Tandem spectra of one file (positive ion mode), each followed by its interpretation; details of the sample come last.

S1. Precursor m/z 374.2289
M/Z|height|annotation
147.0762|100.0|C5H11N2O3+
228.1594|91.3|C12H22NO3+
153.1272|29.1|C10H17O+
299.1964|24.0|C15H27N2O4+ loss of C2H5NO2
101.0706|17.1|C4H9N2O+
129.0656|12.1|C5H9N2O2+
182.1535|11.8|C11H20NO+
200.1645|11.6|C11H22NO2+
204.0981|7.0|C7H14N3O4+
135.1166|6.9|C10H15+
116.0707|4.0|
97.0646|3.5|
70.0647|2.5|
374.2265|2.5|C17H32N3O6+ (precursor)
83.0852|2.4|
107.0851|2.2|
111.1170|1.2|
233.1288|1.1|
C17H32N3O6+; most likely C17H31N3O6 as [M+H]+. No structure assigned. Estimated probability 0.99. RT 6.9 min.
Ranked candidates for C17H31N3O6 [M+H]+: CCCCCCCC(O)CC(=O)NCC(=O)NC(C)C(=O)NCC(=O)O (in silico), p=18%; none of these, p=82%

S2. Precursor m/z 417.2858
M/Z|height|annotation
235.1191|100.0|C11H15N4O2+
417.2859|89.5|C23H37N4O3+ (precursor)
110.0711|32.8|C5H8N3+
207.1246|7.6|C10H15N4O+
162.1031|6.6|C9H12N3+
70.0645|5.5|C4H8N+
166.0612|4.9|C7H8N3O2+
138.0660|2.9|
217.1086|2.8|
95.0855|1.7|
83.0603|1.1|
Ion formula C23H37N4O3+; adduct and structure open. Estimated probability 0.95. RT 6.8 min.
Ranked candidates for C23H38N4O4 [M+H-H2O]+: CCCCCCCCCCCC(=O)NC(Cc1cnc[nH]1)C(=O)N1CCCC1C(=O)O (in silico), p=23%; none of these, p=77%

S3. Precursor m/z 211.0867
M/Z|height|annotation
211.0866|100.0|C13H11N2O+ (precursor)
169.0758|50.8|C11H9N2+ loss of C2H2O
193.0760|40.3|C13H9N2+ loss of H2O
167.0604|10.2|C11H7N2+ loss of C2H4O
115.0537|2.8|C9H7+ loss of C4H4N2O
140.0490|2.4|C10H6N+ loss of C3H5NO
86.0959|1.5|
C13H10N2O, seen as [M+H]+; assigned to 1-acetyl beta carboline, CC(=O)c1nccc2c1[nH]c1ccccc12. Estimated probability 0.92. RT 7.6 min.
Ranked candidates for C13H10N2O [M+H]+: 1-acetyl beta carboline, CC(=O)c1nccc2c1[nH]c1ccccc12, p=92%; none of these, p=8%

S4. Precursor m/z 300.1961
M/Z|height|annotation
282.1857|100.0|C19H24NO+ loss of H2O
300.1958|86.6|C19H26NO2+ (precursor)
173.0834|37.2|C11H11NO+•
197.0837|29.1|C13H11NO+•
210.0922|17.9|
184.0765|15.3|C12H10NO+
224.1072|13.4|
298.1808|10.6|
168.0046|4.7|
C19H26NO2+; most likely C19H25NO2 as [M+H]+. No structure assigned. Likely class: Quinolines and derivatives. Estimated probability 0.95. RT 7.8 min.
Ranked candidates for C19H25NO2 [M+H]+: 2-[(E)-1-hydroxynon-2-enyl]-3-methyl-1H-quinolin-4-one, CCCCCCC=CC(O)c1[nH]c2ccccc2c(=O)c1C, p=6%; CCCCCC(O)C=CCc1[nH]c2ccccc2c(=O)c1C (in silico), p=6%; none of these, p=88%

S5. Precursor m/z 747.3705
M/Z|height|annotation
233.1288|100.0|C13H17N2O2+
376.1865|52.3|C19H26N3O5+
70.0645|38.1|C4H8N+
632.3066|32.9|C34H42N5O7+
747.3703|31.4|C39H51N6O9+ (precursor)
261.1237|29.2|C14H17N2O3+
86.0961|27.3|C5H12N+
116.0706|15.4|C5H10NO2+
279.1350|10.6|C15H15N6+
136.0758|7.4|C8H10NO+
374.2282|7.2|C17H32N3O6+
228.1595|6.4|C12H22NO3+
604.3120|5.1|C33H42N5O6+
469.2442|3.5|
231.1130|3.5|
372.1922|3.3|
183.1489|2.2|
299.1970|1.7|
344.1981|1.6|
C39H51N6O9+; most likely C39H50N6O9 as [M+H]+. No structure assigned. Likely class: Polypeptides. Estimated probability 0.96. RT 6.9 min.
Ranked candidates for C39H50N6O9 [M+H]+: CC(C)CC(NC(=O)C(Cc1ccccc1)NC(=O)C1CCC(=O)N1)C(=O)N1CCCC1C(=O)NC(Cc1ccc(O)cc1)C(=O)N1CCCC1C(=O)O (in silico), p=18%; none of these, p=82%

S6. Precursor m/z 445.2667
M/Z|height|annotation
228.1592|100.0|C12H22NO3+
218.1131|85.7|C8H16N3O4+
147.0762|74.0|C5H11N2O3+
299.1961|72.9|C15H27N2O4+
129.0655|39.4|C5H9N2O2+
356.2176|37.7|C17H30N3O5+ loss of C3H7NO2
90.0546|28.5|C3H8NO2+
153.1270|27.9|C10H17O+
427.2548|19.6|C20H35N4O6+ loss of H2O
200.1640|16.5|C11H22NO2+
182.1539|10.3|C11H20NO+
445.2655|6.9|C20H37N4O7+ (precursor)
443.2738|4.9|
275.1347|4.0|C10H19N4O5+
70.0644|3.2|
C20H37N4O7+; most likely C20H36N4O7 as [M+H]+. No structure assigned. Likely class: Polypeptides. Estimated probability 0.98. RT 7.0 min.
Ranked candidates for C20H36N4O7 [M+H]+: CCCCCCCC(O)CC(=O)NCC(=O)NC(C)C(=O)NCC(=O)NC(C)C(=O)O (in silico), p=15%; none of these, p=85%

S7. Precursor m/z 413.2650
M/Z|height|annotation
413.2652|100.0|C21H37N2O6+ (precursor)
84.0806|96.6|C5H10N+
130.0864|34.4|C6H12NO2+
167.1436|26.9|C11H19O+
395.2545|23.8|C21H35N2O5+ loss of H2O
147.1131|21.3|C6H15N2O2+
127.0868|8.9|C6H11N2O+
349.2494|7.7|C20H33N2O3+ loss of CH2O2 + H2O
221.1542|7.4|C14H21O2+
125.0601|5.1|C7H9O2+
85.0840|4.6|
97.1012|4.5|C7H13+
331.2395|3.7|
377.2438|2.2|
100.0755|2.1|
304.2285|2.0|
148.1160|1.7|
351.2623|1.6|
204.1356|1.4|
223.1697|1.3|
69.0695|1.3|
107.0859|1.1|
109.1014|1.0|
C21H37N2O6+; most likely C21H36N2O6 as [M+H]+. No structure assigned. Estimated probability 0.98. RT 7.6 min.

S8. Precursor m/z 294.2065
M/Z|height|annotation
294.2069|100.0|C17H28NO3+ (precursor)
164.0705|16.9|C9H10NO2+
183.0893|15.1|C9H13NO3+•
208.0986|7.3|
136.0758|4.8|C8H10NO+
Ion formula C17H28NO3+; adduct and structure open. Estimated probability 0.99. RT 8.1 min.

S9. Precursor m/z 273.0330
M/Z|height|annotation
144.0446|100.0|C9H6NO+
111.9852|13.6|C4H2NOS+
273.0330|12.1|C13H9N2O3S+ (precursor)
81.0692|3.2|
C13H9N2O3S+; most likely C13H8N2O3S as [M+H]+. No structure assigned. Likely class: Indoles and derivatives. Estimated probability 0.93. RT 7.5 min.
Ranked candidates for C13H8N2O3S [M+H]+: Indolokine A5, O=C(O)c1csc(C(=O)c2c[nH]c3ccccc23)n1, p=38%; 1H-indole-3-carbonyl 1,3-thiazole-4-carboxylate, O=C(OC(=O)c1c[nH]c2ccccc12)c1cscn1, p=17%; none of these, p=45%

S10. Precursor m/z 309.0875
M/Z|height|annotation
263.0815|100.0|C16H11N2O2+ loss of CH2O2
309.0869|65.9|C17H13N2O4+ (precursor)
206.0843|29.6|C14H10N2+•
291.0762|25.6|C17H11N2O3+ loss of H2O
128.1431|8.5|
217.0753|4.5|C15H9N2+ loss of C2H4O4
C17H13N2O4+; most likely C17H12N2O4 as [M+H]+. No structure assigned. Estimated probability 0.90. RT 6.5 min.
Ranked candidates for C17H12N2O4 [M+H]+: Flazin, O=C(O)c1cc2c([nH]c3ccccc32)c(-c2ccc(CO)o2)n1, p=40%; Chaetominedione, O=c1[nH]c(O)c2cc3ccccc3nc2c1-c1ccc(CO)o1, p=20%; O=C(O)CN1C(=O)c2ccccc2N2C(=O)c3ccccc3C12, p=8%; O=C1OCC2=C1C(c1ccccn1)c1cc3c(cc1N2)OCO3, p=3%; none of these, p=29%

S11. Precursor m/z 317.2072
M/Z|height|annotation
228.1599|100.0|C12H22NO3+ loss of C3H7NO2
90.0546|37.7|C3H8NO2+
147.0767|32.5|C5H11N2O3+
153.1273|22.9|C10H17O+
200.1650|20.6|C11H22NO2+
182.1541|18.5|C11H20NO+
210.1494|15.0|C12H20NO2+
135.1168|8.7|C10H15+
317.2077|5.8|C15H29N2O5+ (precursor)
101.0705|5.6|C4H9N2O+
83.0850|5.5|C6H11+
97.0645|5.0|C6H9O+
69.0693|4.8|C5H9+
107.0854|3.6|
93.0698|3.3|
299.1968|3.2|
81.0694|2.2|
111.1165|2.1|
98.0608|1.2|
C15H29N2O5+; most likely C15H28N2O5 as [M+H]+. No structure assigned. Likely class: Carboxylic acids and derivatives. Estimated probability 1.00. RT 7.3 min.
Ranked candidates for C15H28N2O5 [M+H]+: CCCCCCCC(O)CC(=O)NCC(=O)NC(C)C(=O)O (in silico), p=21%; none of these, p=79%

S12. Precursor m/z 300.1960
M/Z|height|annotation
300.1955|100.0|C19H26NO2+ (precursor)
173.0829|43.1|C11H11NO+•
282.1853|34.4|C19H24NO+ loss of H2O
84.0803|16.0|C5H10N+
198.0913|13.7|C13H12NO+
184.0761|8.5|C12H10NO+
212.1056|7.7|
186.0914|6.7|C12H12NO+
147.1126|4.0|
226.1244|3.0|
C19H26NO2+; most likely C19H25NO2 as [M+H]+. No structure assigned. Estimated probability 0.96. RT 7.3 min.
Ranked candidates for C19H25NO2 [M+H]+: 1-hydroxy-3-methyl-2-[(E)-non-2-enyl]quinolin-4-one, CCCCCCC=CCc1c(C)c(=O)c2ccccc2n1O, p=29%; 2-[(E)-1-hydroxynon-2-enyl]-3-methyl-1H-quinolin-4-one, CCCCCCC=CC(O)c1[nH]c2ccccc2c(=O)c1C, p=8%; none of these, p=63%

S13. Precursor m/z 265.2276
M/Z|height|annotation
248.2015|100.0|C16H26NO+ loss of NH3
265.2281|58.2|C16H29N2O+ (precursor)
150.0916|56.0|C9H12NO+
120.0808|41.3|C8H10N+
84.0442|37.3|C4H6NO+
166.0870|22.9|
182.1916|9.4|
220.1706|8.7|
136.0757|8.5|C8H10NO+
122.0600|5.3|C7H8NO+
108.0814|5.2|C7H10N+
95.0853|4.6|C7H11+
93.0695|3.3|
103.0541|3.1|
Best ion formula, uncertain: C16H29N2O+. Estimated probability 0.84. RT 8.1 min.

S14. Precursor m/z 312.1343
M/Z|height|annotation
312.1338|100.0|C17H18N3O3+ (precursor)
295.1075|40.0|C17H15N2O3+ loss of NH3
156.0808|39.9|C11H10N+
194.0964|12.2|C14H12N+
129.0701|5.9|C10H9+
222.0919|5.4|C15H12NO+ loss of C2H6N2O2
108.0447|4.9|C6H6NO+
168.0813|4.9|C12H10N+
264.0831|2.5|
Ion formula C17H18N3O3+; adduct and structure open. Estimated probability 0.99. RT 6.6 min.

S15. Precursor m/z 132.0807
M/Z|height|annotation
117.0572|100.0|C8H7N+•
132.0807|93.8|C9H10N+ (precursor)
90.0460|10.3|C7H6+•
105.0695|9.9|C8H9+ loss of HCN
130.0651|8.3|
77.0380|2.0|
Ion formula C9H10N+; adduct and structure open. Likely class: Indoles and derivatives. Estimated probability 1.00. RT 6.7 min.

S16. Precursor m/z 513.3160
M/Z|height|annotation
268.1523|100.0|C12H23NNaO4+
255.1138|10.5|
227.1183|10.2|C14H15N2O+
70.0643|4.4|C4H8N+
130.0654|2.8|
Ion formula C24H46N2NaO8+; adduct and structure open. Another ion of the same compound would help confirm this. Estimated probability 0.92. RT 7.0 min.

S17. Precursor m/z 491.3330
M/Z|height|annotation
246.1707|100.0|C12H24NO4+
228.1601|35.9|C12H22NO3+
76.0389|19.6|C2H6NO2+
135.1169|12.4|C10H15+
247.1739|11.6|
153.1277|10.0|C10H17O+
97.0647|3.0|
69.0693|2.4|
83.0853|2.0|
107.0856|1.8|
93.0699|1.4|
182.1550|1.3|
Ion formula C24H47N2O8+; adduct and structure open. Likely class: Carboxylic acids and derivatives. Estimated probability 0.99. RT 7.2 min.

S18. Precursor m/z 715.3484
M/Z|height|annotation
229.1550|100.0|C11H21N2O3+
70.0644|28.4|C4H8N+
217.1340|23.1|C13H17N2O+
715.3479|22.3|C35H51N6O8S+ (precursor)
473.2760|11.5|
340.1334|4.1|
183.1490|3.3|
167.0810|3.0|
487.1995|2.9|
245.1286|2.9|
713.4147|2.5|
243.0803|2.1|
C35H51N6O8S+; most likely C35H50N6O8S as [M+H]+. No structure assigned. Likely class: Polypeptides. Estimated probability 0.92. RT 7.4 min.

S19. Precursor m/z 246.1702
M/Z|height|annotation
228.1589|100.0|C12H22NO3+ loss of H2O
76.0385|88.4|C2H6NO2+
135.1164|59.8|C10H15+
153.1270|54.8|C10H17O+ loss of C2H7NO3
97.0643|24.4|C6H9O+
69.0691|22.6|C5H9+
93.0695|21.1|C7H9+
83.0849|20.0|C6H11+
246.1695|19.4|C12H24NO4+ (precursor)
107.0850|17.9|C8H11+
79.0536|12.7|C6H7+
95.0851|9.3|C7H11+
81.0692|7.4|C6H9+
182.1532|6.0|C11H20NO+ loss of CH2O2 + H2O
109.1009|6.0|C8H13+
111.1162|4.5|C8H15+
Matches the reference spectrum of 3-hydroxydecanoyl glycine. Formula C12H23NO4, ion [M+H]+, structure CCCCCCCC(O)CC(=O)NCC(=O)O. RT 7.1 min.

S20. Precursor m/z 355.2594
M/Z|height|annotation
84.0803|100.0|C5H10N+
355.2593|89.6|C19H35N2O4+ (precursor)
147.1128|50.9|C6H15N2O2+
130.0862|44.8|C6H12NO2+
292.2274|12.7|C18H30NO2+ loss of CH5NO2
209.1534|10.5|
125.0596|8.0|
85.0836|5.8|
167.1424|5.4|
97.1009|4.6|C7H13+
137.0961|4.2|C9H13O+
111.0441|4.0|
153.0910|3.4|
107.0852|3.0|C8H11+
68.9963|1.7|
109.1007|1.6|
70.0640|1.2|
81.0691|1.1|C6H9+
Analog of FA 11:1 amide of lysine; mass difference +42.0106, +C2H2O. So [M+H]+ of C19H34N2O4. The scaffold is a hypothesis. RT 8.0 min.

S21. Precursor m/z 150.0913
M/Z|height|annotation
117.0569|100.0|C8H7N+•
132.0804|84.0|C9H10N+ loss of H2O
150.0910|22.4|C9H12NO+ (precursor)
118.0602|9.9|
105.0694|9.6|C8H9+ loss of CH3NO
133.0838|9.2|
90.0458|5.8|
115.0538|2.6|
C9H12NO+; most likely C9H11NO as [M+H]+. No structure assigned. Estimated probability 1.00. RT 6.7 min.
Ranked candidates for C9H11NO [M+H]+: Cathinone, CC(N)C(=O)c1ccccc1, p=37%; 2-amino-1-(4-methylphenyl)ethanone, Cc1ccc(C(=O)CN)cc1, p=5%; 2-(methylamino)-1-phenylethanone, CNCC(=O)c1ccccc1, p=4%; none of these, p=54%

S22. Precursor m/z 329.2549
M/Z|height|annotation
329.2550|100.0|C16H33N4O3+ (precursor)
116.0703|18.4|C5H10NO2+
158.0925|15.1|C6H12N3O2+
70.0647|12.7|C4H8N+
175.1192|10.1|C6H15N4O2+
112.0870|8.4|C5H10N3+
130.0977|5.8|C5H12N3O+
270.2068|4.3|C15H28NO3+ loss of CH5N3
95.0856|3.0|C7H11+
72.0805|2.8|C4H10N+
85.1010|2.1|C6H13+
C16H33N4O3+; most likely C16H32N4O3 as [M+H]+. No structure assigned. Likely class: Carboxylic acids and derivatives. Estimated probability 0.99. RT 7.3 min.

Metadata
Source: Burkholderia thailandensis
MS platform: impact II
Preparation in this study: Extracts of adherent cells and conditioned media analysed by LC-MS/MS on a Bruker impact II qTOF.
Study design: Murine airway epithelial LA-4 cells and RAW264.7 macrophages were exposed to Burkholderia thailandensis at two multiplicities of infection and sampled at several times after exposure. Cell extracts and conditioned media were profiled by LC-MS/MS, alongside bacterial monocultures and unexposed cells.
Run details: material: bacterial culture extract; strain: E264
Dataset: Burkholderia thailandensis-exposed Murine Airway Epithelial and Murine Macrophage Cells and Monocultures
